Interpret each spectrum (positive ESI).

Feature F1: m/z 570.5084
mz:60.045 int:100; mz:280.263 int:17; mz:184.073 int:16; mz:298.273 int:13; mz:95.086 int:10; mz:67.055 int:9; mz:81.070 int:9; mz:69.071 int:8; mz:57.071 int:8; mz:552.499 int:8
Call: Ion formula C34H68NO5+; adduct and structure open. Confidence 0.98. Retention 3.5 min.
Peak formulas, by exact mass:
552.499 = C34H66NO4+ loss of H2O
298.273 = C18H36NO2+
280.263 = C18H34NO+
184.073 = C9H12O4+•
95.086 = C7H11+
81.070 = C6H9+
69.071 = C5H9+
67.055 = C5H7+
60.045 = C2H6NO+
57.071 = C4H9+

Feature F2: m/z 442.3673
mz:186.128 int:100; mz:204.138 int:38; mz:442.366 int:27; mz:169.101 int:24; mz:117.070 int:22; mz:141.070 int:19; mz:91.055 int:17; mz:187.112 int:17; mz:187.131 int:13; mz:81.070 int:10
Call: Best ion formula, uncertain: C29H48NO2+. Confidence 0.51. Retention 3.5 min.
Peak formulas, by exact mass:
442.366 = precursor
204.138 = C13H18NO+
187.112 = C13H15O+
186.128 = C13H16N+
169.101 = C13H13+
141.070 = C11H9+
117.070 = C9H9+
91.055 = C7H7+
81.070 = C6H9+

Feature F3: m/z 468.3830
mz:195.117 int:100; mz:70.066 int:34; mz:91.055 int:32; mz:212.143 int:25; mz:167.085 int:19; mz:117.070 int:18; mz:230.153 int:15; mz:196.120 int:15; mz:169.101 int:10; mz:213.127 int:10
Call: Best ion formula, uncertain: C31H50NO2+. Confidence 0.74. Retention 3.5 min.
Peak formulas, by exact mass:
230.153 = C15H20NO+
213.127 = C15H17O+
212.143 = C15H18N+
195.117 = C15H15+
169.101 = C13H13+
167.085 = C13H11+
117.070 = C9H9+
91.055 = C7H7+
70.066 = C4H8N+

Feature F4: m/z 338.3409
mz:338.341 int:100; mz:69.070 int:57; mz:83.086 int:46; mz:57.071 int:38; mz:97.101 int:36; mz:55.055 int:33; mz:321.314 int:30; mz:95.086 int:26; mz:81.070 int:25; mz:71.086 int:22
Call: Ion formula C22H44NO+; adduct and structure open. Likely class: Fatty Acyls. Confidence 1.00. Retention 3.5 min.
Peak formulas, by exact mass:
338.341 = precursor
321.314 = C22H41O+ loss of NH3
97.101 = C7H13+
95.086 = C7H11+
83.086 = C6H11+
81.070 = C6H9+
71.086 = C5H11+
69.070 = C5H9+
57.071 = C4H9+
55.055 = C4H7+

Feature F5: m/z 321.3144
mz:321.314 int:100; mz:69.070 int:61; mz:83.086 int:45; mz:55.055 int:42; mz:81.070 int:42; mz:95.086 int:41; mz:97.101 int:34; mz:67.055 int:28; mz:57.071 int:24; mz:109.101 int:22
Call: Ion formula C22H41O+; adduct and structure open. Likely class: Fatty Acyls. Confidence 1.00. Retention 3.6 min.
Peak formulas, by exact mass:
321.314 = precursor
109.101 = C8H13+
97.101 = C7H13+
95.086 = C7H11+
83.086 = C6H11+
81.070 = C6H9+
69.070 = C5H9+
67.055 = C5H7+
57.071 = C4H9+
55.055 = C4H7+

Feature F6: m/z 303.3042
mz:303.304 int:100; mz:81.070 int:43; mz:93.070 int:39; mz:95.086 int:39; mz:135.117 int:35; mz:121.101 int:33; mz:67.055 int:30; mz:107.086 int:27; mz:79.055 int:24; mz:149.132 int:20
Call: Ion formula C22H39+; adduct and structure open. May be an in-source fragment. Confidence 0.98. Retention 3.6 min.
Peak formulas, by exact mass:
303.304 = precursor
149.132 = C11H17+
135.117 = C10H15+
121.101 = C9H13+
107.086 = C8H11+
95.086 = C7H11+
93.070 = C7H9+
81.070 = C6H9+
79.055 = C6H7+
67.055 = C5H7+

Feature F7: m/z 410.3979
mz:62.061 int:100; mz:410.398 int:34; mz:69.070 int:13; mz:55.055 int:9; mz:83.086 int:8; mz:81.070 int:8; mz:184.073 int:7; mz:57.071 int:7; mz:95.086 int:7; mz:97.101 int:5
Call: Lipid: NAE 24:1 (C26H51NO2, [M+H]+). Retention 3.6 min.
Peak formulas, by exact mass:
410.398 = precursor
97.101 = C7H13+
95.086 = C7H11+
83.086 = C6H11+
81.070 = C6H9+
69.070 = C5H9+
62.061 = C2H8NO+
57.071 = C4H9+
55.055 = C4H7+

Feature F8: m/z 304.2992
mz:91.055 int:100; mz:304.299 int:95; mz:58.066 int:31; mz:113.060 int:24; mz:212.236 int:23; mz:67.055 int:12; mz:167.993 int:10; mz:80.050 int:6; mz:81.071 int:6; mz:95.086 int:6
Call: [M]+ of C21H38N: Benzododecinium, CCCCCCCCCCCC[N+](C)(C)Cc1ccccc1, or an isomer much like it. Likely class: Benzene and substituted derivatives. Confidence 0.91. Retention 4.0 min.
Peak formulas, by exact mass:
304.299 = precursor
95.086 = C7H11+
91.055 = C7H7+
81.071 = C6H9+
80.050 = C5H6N+
67.055 = C5H7+
58.066 = C3H8N+
Structure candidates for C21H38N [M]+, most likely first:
46% Benzododecinium, CCCCCCCCCCCC[N+](C)(C)Cc1ccccc1
54% something else

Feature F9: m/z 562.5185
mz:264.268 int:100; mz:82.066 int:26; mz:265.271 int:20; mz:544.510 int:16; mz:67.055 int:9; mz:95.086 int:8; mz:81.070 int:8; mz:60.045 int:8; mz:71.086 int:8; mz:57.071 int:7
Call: C36H68NO3+; most likely C36H67NO3 as [M+H]+. No structure assigned. Likely class: Sphingolipids. Confidence 0.90. Retention 4.1 min.
Peak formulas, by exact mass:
544.510 = C36H66NO2+ loss of H2O
264.268 = C18H34N+
95.086 = C7H11+
82.066 = C5H8N+
81.070 = C6H9+
71.086 = C5H11+
67.055 = C5H7+
60.045 = C2H6NO+
57.071 = C4H9+

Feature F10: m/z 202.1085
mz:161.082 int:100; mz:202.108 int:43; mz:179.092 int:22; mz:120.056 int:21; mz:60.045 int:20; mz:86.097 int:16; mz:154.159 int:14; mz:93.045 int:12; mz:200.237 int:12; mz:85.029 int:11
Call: Ion formula C10H12N5+; adduct and structure open. Confidence 0.96. Retention 4.1 min.
Peak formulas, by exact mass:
202.108 = precursor
161.082 = C8H9N4+ loss of C2H3N
120.056 = C6H6N3+ loss of C4H6N2
93.045 = C5H5N2+

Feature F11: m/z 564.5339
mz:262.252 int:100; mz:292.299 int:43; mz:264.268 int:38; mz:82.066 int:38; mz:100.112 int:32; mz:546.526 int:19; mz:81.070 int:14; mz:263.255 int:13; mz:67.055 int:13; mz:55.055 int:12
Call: Level 3: Cer 36:2;O2 | C36H69NO3 | [M+H]+. Retention 4.2 min.
Peak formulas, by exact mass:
546.526 = C36H68NO2+ loss of H2O
292.299 = C20H38N+
262.252 = C18H32N+
100.112 = C6H14N+
82.066 = C5H8N+
81.070 = C6H9+
67.055 = C5H7+
55.055 = C4H7+

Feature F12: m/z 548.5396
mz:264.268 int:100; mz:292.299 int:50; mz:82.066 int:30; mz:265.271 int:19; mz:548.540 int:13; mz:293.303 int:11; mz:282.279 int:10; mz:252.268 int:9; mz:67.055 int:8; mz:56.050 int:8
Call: Ion formula C36H70NO2+; adduct and structure open. Likely class: Sphingolipids. Confidence 1.00. Retention 4.5 min.
Peak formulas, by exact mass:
548.540 = precursor
292.299 = C20H38N+
282.279 = C18H36NO+
264.268 = C18H34N+
252.268 = C17H34N+
82.066 = C5H8N+
67.055 = C5H7+
56.050 = C3H6N+

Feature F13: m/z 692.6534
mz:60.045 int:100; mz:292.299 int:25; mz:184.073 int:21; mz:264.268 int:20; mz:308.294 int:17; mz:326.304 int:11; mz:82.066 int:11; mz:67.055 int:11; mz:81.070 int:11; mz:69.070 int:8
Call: Best ion formula, uncertain: C44H86NO4+. This ion alone may not settle the call. Confidence 0.78. Retention 5.0 min.
Peak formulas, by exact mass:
308.294 = C20H38NO+
292.299 = C20H38N+
264.268 = C18H34N+
184.073 = C9H12O4+•
82.066 = C5H8N+
81.070 = C6H9+
69.070 = C5H9+
67.055 = C5H7+
60.045 = C2H6NO+

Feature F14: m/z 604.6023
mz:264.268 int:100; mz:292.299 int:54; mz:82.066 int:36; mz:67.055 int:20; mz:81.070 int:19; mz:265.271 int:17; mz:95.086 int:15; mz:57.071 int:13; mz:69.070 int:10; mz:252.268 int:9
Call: Ion formula C40H78NO2+; adduct and structure open. Likely class: Sphingolipids. Confidence 1.00. Retention 5.3 min.
Peak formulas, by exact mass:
292.299 = C20H38N+
264.268 = C18H34N+
252.268 = C17H34N+
95.086 = C7H11+
82.066 = C5H8N+
81.070 = C6H9+
69.070 = C5H9+
67.055 = C5H7+
57.071 = C4H9+

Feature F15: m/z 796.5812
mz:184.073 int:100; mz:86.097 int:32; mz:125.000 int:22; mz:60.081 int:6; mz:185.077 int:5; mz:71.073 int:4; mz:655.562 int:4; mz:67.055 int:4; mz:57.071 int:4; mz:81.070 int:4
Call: Best ion formula, uncertain: C45H83NO8P+. Retention 5.5 min.
Peak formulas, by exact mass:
184.073 = C5H15NO4P+
125.000 = C2H6O4P+
86.097 = C5H12N+
60.081 = C3H10N+

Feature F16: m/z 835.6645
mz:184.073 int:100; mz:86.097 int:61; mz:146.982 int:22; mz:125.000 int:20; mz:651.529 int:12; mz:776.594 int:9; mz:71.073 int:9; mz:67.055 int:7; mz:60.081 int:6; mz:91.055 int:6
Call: Ion formula C47H93N2NaO6P+; adduct and structure open. Likely class: Sphingolipids. Confidence 0.92. Retention 5.6 min.
Peak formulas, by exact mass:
776.594 = C44H84NNaO6P+ loss of C3H9N
146.982 = C2H5NaO4P+
91.055 = C7H7+
86.097 = C5H12N+
67.055 = C5H7+
60.081 = C3H10N+

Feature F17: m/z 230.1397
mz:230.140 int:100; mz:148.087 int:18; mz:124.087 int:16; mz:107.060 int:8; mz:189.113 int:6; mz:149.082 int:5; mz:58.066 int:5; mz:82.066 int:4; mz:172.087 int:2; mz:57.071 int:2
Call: Ion formula C12H16N5+; adduct and structure open. Likely class: Diazines. Confidence 1.00. Retention 5.6 min.
Peak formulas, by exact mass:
230.140 = precursor
189.113 = C10H13N4+ loss of C2H3N
172.087 = C10H10N3+ loss of C2H6N2
149.082 = C7H9N4+ loss of C5H7N
148.087 = C8H10N3+ loss of C4H6N2
124.087 = C6H10N3+
107.060 = C6H7N2+
82.066 = C5H8N+
58.066 = C3H8N+
57.071 = C4H9+

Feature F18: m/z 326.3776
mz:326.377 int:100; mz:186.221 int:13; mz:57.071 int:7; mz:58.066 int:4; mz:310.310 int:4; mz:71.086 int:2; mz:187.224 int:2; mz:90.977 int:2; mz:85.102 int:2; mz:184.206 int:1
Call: Ion formula C22H48N+; adduct and structure open. Likely class: Organonitrogen compounds. Confidence 1.00. Retention 5.6 min.
Peak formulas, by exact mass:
326.377 = precursor
186.221 = C12H28N+
184.206 = C12H26N+
85.102 = C6H13+
71.086 = C5H11+
58.066 = C3H8N+
57.071 = C4H9+

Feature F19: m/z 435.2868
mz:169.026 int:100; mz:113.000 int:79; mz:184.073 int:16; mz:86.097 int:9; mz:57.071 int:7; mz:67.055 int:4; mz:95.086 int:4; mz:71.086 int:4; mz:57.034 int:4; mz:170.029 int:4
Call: Ion formula C22H44O6P+; adduct and structure open. This ion alone may not settle the call. Confidence 0.92. Retention 5.7 min.
Peak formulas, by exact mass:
169.026 = C4H10O5P+
113.000 = CH6O4P+
95.086 = C7H11+
71.086 = C5H11+
67.055 = C5H7+
57.071 = C4H9+

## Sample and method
Organism or sample type: Mus musculus
MS platform: Q Exactive Plus
Sample metadata: strain: C3H/HeJ; time: 17 days after infection; health: acute Chagas disease; material: oesophagus; treatment: infected, vehicle (water); method: C8 column, positive mode, Q Exactive Plus
Project: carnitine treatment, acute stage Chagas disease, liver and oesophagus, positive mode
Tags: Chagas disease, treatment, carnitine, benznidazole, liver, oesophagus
